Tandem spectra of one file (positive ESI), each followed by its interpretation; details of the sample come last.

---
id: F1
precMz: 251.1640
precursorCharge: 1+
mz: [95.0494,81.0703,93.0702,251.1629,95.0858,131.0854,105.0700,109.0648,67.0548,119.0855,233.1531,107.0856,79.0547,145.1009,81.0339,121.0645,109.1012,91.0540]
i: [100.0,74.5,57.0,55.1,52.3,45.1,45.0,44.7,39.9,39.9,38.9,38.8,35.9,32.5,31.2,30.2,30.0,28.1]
annotation: ["C6H7O+","C6H9+","C7H9+","C15H23O3+ precursor","C7H11+","C10H11+","C8H9+","C7H9O+","C5H7+","C9H11+",null,"C8H11+","C6H7+",null,"C5H5O+","C8H9O+","C8H13+","C7H7+"]
Result: Level 3: C15H22O3 | [M+H]+ | C=C(C(=O)O)C1CCC2(C)CCCC(=C)C2C1O or isomer. (Lipids and lipid-like molecules > Prenol lipids). Elutes at 230 s.

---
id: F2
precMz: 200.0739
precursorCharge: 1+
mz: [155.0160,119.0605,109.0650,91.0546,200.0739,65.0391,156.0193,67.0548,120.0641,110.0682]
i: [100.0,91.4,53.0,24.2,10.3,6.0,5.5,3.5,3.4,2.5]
annotation: ["C7H7O2S+",null,"C7H9O+","C7H7+","C9H14NO2S+ precursor","C5H5+",null,"C5H7+",null,null]
Result: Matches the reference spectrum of N-Ethyl-o-toluenesulfonamide. Formula C9H13NO2S, ion [M+H]+, structure CCNS(=O)(=O)c1ccccc1C. (Benzenoids > Benzene and substituted derivatives). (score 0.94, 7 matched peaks). Elutes at 217 s.

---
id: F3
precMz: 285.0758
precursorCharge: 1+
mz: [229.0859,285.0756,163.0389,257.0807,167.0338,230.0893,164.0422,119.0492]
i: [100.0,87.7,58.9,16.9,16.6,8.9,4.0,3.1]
annotation: ["C14H13O3+","C16H13O5+ precursor","C9H7O3+","C15H13O4+","C8H7O4+",null,null,null]
Result: Formula C16H12O5, ion [M+H]+. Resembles Prunetin (c1(-c2coc3cc(OC)cc(O)c3c2=O)ccc(O)cc1) but not peak for peak; possibly an isomer. Belongs to Phenylpropanoids and polyketides / Isoflavonoids. Elutes at 258 s.

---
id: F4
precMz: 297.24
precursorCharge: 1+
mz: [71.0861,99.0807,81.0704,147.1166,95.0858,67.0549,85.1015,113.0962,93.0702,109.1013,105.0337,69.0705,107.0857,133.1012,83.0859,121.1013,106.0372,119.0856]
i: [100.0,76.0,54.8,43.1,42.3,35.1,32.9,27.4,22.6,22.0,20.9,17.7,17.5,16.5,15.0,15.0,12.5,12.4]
annotation: ["C5H11+","C6H11O+","C6H9+",null,"C7H11+","C5H7+","C6H13+","C7H13O+","C7H9+","C8H13+",null,"C5H9+","C8H11+",null,"C6H11+",null,null,"C9H11+"]
Result: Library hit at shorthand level: FA 18:1;O2 | C18H34O4 | [M+H-H2O]+. Class: fatty acid. Elutes at 293 s.

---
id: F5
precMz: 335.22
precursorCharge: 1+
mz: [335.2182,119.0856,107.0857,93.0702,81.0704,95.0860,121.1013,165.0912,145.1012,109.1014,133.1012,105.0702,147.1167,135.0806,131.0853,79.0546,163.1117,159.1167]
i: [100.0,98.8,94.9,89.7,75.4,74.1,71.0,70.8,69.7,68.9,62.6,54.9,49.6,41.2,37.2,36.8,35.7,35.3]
annotation: ["C20H31O4+ precursor","C9H11+","C8H11+","C7H9+","C6H9+","C7H11+",null,null,null,"C8H13+",null,"C8H9+",null,"C9H11O+","C10H11+","C6H7+",null,null]
Result: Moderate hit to 7-hydroxy-1,4a-dimethyl-9-oxo-7-propan-2-yl-2,3,4,4b,5,6,10,10a-octahydrophenanthrene-1-carboxylic acid, CC(C)C1(O)C=C2C(=O)CC3C(C)(C(=O)O)CCCC3(C)C2CC1; C20H30O4 as [M+H]+. The formula is firmer than the structure. Compound class: Lipids and lipid-like molecules / Prenol lipids. Elutes at 266 s.

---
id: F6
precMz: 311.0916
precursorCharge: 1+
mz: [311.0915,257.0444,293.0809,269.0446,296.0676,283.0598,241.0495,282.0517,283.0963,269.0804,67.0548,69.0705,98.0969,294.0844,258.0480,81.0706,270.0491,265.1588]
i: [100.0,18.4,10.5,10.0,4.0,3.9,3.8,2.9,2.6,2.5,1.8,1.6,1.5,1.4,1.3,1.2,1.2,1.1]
annotation: ["C18H15O5+ precursor","C14H9O5+","C18H13O4+","C15H9O5+","C17H12O5+•","C16H11O5+","C14H9O4+","C16H10O5+•","C17H15O4+","C16H13O4+",null,null,null,null,null,null,null,null]
Result: Tentative: Osajaxanthone (C18H14O5, [M+H]+), CC1(C)C=Cc2c(cc3oc4ccc(O)cc4c(=O)c3c2O)O1, or a close isomer. Compound class: Organoheterocyclic compounds / Benzopyrans. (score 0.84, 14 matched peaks). Elutes at 340 s.

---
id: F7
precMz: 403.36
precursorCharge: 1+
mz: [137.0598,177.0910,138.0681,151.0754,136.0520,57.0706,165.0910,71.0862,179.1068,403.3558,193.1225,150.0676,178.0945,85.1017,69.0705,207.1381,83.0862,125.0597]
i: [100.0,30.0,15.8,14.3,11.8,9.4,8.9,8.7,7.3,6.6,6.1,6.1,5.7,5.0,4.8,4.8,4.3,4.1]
annotation: ["C8H9O2+","C11H13O2+","C8H10O2+•","C9H11O2+","C8H8O2+•","C4H9+","C10H13O2+","C5H11+",null,"C27H47O2+ precursor",null,null,null,"C6H13+","C5H9+",null,"C6H11+",null]
Result: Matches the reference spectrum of delta-Tocopherol. Formula C27H46O2, ion [M+H]+, structure Cc1cc(O)cc2c1OC(C)(CCCC(C)CCCC(C)CCCC(C)C)CC2. Branching and double-bond position are not determined by this spectrum. Compound class: Prenol lipids. Elutes at 553 s.

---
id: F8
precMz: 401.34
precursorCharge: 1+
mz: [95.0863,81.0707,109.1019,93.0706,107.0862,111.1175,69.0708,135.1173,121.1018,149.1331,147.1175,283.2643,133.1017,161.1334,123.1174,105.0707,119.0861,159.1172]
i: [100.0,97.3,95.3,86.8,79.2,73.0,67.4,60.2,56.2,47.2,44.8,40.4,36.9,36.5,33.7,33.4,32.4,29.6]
annotation: ["C7H11+","C6H9+","C8H13+","C7H9+","C8H11+","C8H15+","C5H9+",null,null,"C11H17+",null,null,null,null,"C9H15+","C8H9+","C9H11+",null]
Result: Tentative: 7-Oxocholesterol (C27H44O2, [M+H]+), CC(C)CCCC(C)C1CCC2C3C(=O)C=C4CC(O)CCC4(C)C3CCC12C, or a close isomer. Could also be 24-oxocholesterol (LMST01010133) (CC(C)C(=O)CCC(C)C1CCC2C3CC=C4CC(O)CCC4(C)C3CCC12C). Belongs to Lipids and lipid-like molecules > Steroids and steroid derivatives. Elutes at 478 s.

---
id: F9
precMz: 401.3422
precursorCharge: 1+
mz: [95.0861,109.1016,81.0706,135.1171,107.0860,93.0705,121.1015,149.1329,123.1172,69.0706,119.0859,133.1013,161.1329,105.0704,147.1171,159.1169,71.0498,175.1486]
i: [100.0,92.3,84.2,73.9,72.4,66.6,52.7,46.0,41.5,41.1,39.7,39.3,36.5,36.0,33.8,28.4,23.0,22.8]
annotation: ["C7H11+","C8H13+","C6H9+",null,"C8H11+","C7H9+",null,"C11H17+","C9H15+","C5H9+","C9H11+",null,null,"C8H9+",null,null,null,null]
Result: C27H44O2, [M+H]+: 7-Oxocholesterol or an isomer (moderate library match). C1(=O)C=C2CC(O)CCC2(C)C2CCC3(C)C(C(C)CCCC(C)C)CCC3C12 Ambiguous: 24-oxocholesterol (LMST01010133) (CC(C)C(=O)CCC(C)C1CCC2C3CC=C4CC(O)CCC4(C)C3CCC12C) fits too. (Lipids and lipid-like molecules > Steroids and steroid derivatives). Elutes at 446 s.

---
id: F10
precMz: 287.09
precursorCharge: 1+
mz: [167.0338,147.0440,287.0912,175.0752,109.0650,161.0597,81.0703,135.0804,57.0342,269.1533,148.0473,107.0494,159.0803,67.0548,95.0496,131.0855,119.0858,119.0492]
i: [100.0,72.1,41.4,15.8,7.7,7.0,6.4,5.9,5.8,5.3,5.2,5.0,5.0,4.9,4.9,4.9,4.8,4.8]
annotation: ["C8H7O4+","C9H7O2+","C16H15O5+ precursor",null,null,null,null,null,null,null,null,"C7H7O+",null,null,"C6H7O+",null,null,"C8H7O+"]
Result: Formula C16H14O5, ion [M+H]+. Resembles Sakuranetin (COc1cc(O)c2c(c1)OC(c1ccc(O)cc1)CC2=O) but not peak for peak; possibly an isomer. Compound class: Phenylpropanoids and polyketides / Flavonoids. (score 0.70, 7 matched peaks). Elutes at 254 s.

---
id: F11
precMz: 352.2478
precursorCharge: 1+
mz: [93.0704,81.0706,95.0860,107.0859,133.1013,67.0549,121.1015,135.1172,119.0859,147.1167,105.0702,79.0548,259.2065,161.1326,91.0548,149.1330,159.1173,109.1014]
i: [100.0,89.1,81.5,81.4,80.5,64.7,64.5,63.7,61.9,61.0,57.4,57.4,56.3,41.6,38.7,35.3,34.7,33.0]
annotation: ["C7H9+","C6H9+","C7H11+","C8H11+",null,"C5H7+",null,null,"C9H11+",null,"C8H9+","C6H7+",null,null,"C7H7+",null,null,"C8H13+"]
Result: [M+NH4]+ of C20H30O4. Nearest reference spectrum 7-hydroxy-1,4a-dimethyl-9-oxo-7-propan-2-yl-2,3,4,4b,5,6,10,10a-octahydrophenanthrene-1-carboxylic acid, CC(C)C1(O)C=C2C(=O)CC3C(C)(C(=O)O)CCCC3(C)C2CC1; the fit is partial, so an isomer is as likely. Could also be 5,9-dimethyltetracyclo[11.2.1.0,.0,]hexadecane-5,14-dicarboxylic acid (CC1(C(=O)O)CCCC2(C)C3CCC4CC3(CCC12)CC4C(=O)O). Belongs to Lipids and lipid-like molecules / Prenol lipids. Elutes at 261 s.

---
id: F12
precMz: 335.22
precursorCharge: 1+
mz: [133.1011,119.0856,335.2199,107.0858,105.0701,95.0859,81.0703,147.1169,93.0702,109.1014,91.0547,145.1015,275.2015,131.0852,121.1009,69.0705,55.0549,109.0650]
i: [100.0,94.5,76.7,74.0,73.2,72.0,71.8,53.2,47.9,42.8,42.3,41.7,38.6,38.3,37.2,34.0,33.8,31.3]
annotation: [null,"C9H11+","C20H31O4+ precursor","C8H11+","C8H9+","C7H11+","C6H9+",null,"C7H9+","C8H13+","C7H7+",null,null,"C10H11+",null,"C5H9+","C4H7+","C7H9O+"]
Result: Tentative: 7-hydroxy-1,4a-dimethyl-9-oxo-7-propan-2-yl-2,3,4,4b,5,6,10,10a-octahydrophenanthrene-1-carboxylic acid (C20H30O4, [M+H]+), C1CC(C)(C(=O)O)C2CC(=O)C3=CC(O)(C(C)C)CCC3C2(C)C1, or a close isomer. Belongs to Lipids and lipid-like molecules > Prenol lipids. Elutes at 239 s.

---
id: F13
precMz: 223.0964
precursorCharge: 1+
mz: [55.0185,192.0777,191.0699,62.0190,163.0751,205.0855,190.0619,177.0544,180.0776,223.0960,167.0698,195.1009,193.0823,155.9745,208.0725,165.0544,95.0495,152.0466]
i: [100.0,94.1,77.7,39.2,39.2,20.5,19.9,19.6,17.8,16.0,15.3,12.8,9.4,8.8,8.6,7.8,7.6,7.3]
annotation: ["C3H3O+","C11H12O3+•","C11H11O3+",null,"C10H11O2+","C12H13O3+","C11H10O3+•","C10H9O3+","C10H12O3+•","C12H15O4+ precursor","C9H11O3+","C11H15O3+",null,null,null,"C9H9O3+",null,null]
Result: C12H14O4, [M+H]+: 3,4,5-trimethoxycinnamic aldehyde or an isomer (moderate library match). COc1cc(C=CC=O)cc(OC)c1OC The isomer Apiole (C=CCc1cc(OC)c2c(c1OC)OCO2) fits about as well. Belongs to Phenylpropanoids and polyketides > Cinnamaldehydes. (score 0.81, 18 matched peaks). Elutes at 192 s.

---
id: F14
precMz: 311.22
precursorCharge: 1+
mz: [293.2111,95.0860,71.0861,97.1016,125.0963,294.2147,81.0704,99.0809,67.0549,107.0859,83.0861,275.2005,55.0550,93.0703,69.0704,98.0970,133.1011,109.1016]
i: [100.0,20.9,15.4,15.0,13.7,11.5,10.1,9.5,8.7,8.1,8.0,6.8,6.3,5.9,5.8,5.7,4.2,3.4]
annotation: ["C18H29O3+","C7H11+",null,"C7H13+","C8H13O+",null,"C6H9+","C6H11O+",null,"C8H11+","C6H11+","C18H27O2+",null,"C7H9+",null,null,null,"C8H13+"]
Result: Tentative: FA 18:3;O2 (C18H30O4, [M+H]+). (fatty acid). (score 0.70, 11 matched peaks). Elutes at 324 s.

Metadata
Organism or sample type: Euphorbiaceae
Acquired on: Q-Exactive Plus
Preparation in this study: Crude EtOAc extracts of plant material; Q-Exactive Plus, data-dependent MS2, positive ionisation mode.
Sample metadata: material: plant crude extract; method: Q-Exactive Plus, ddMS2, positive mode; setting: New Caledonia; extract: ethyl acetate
Title: New Caledonian Euphorbiaceae part1
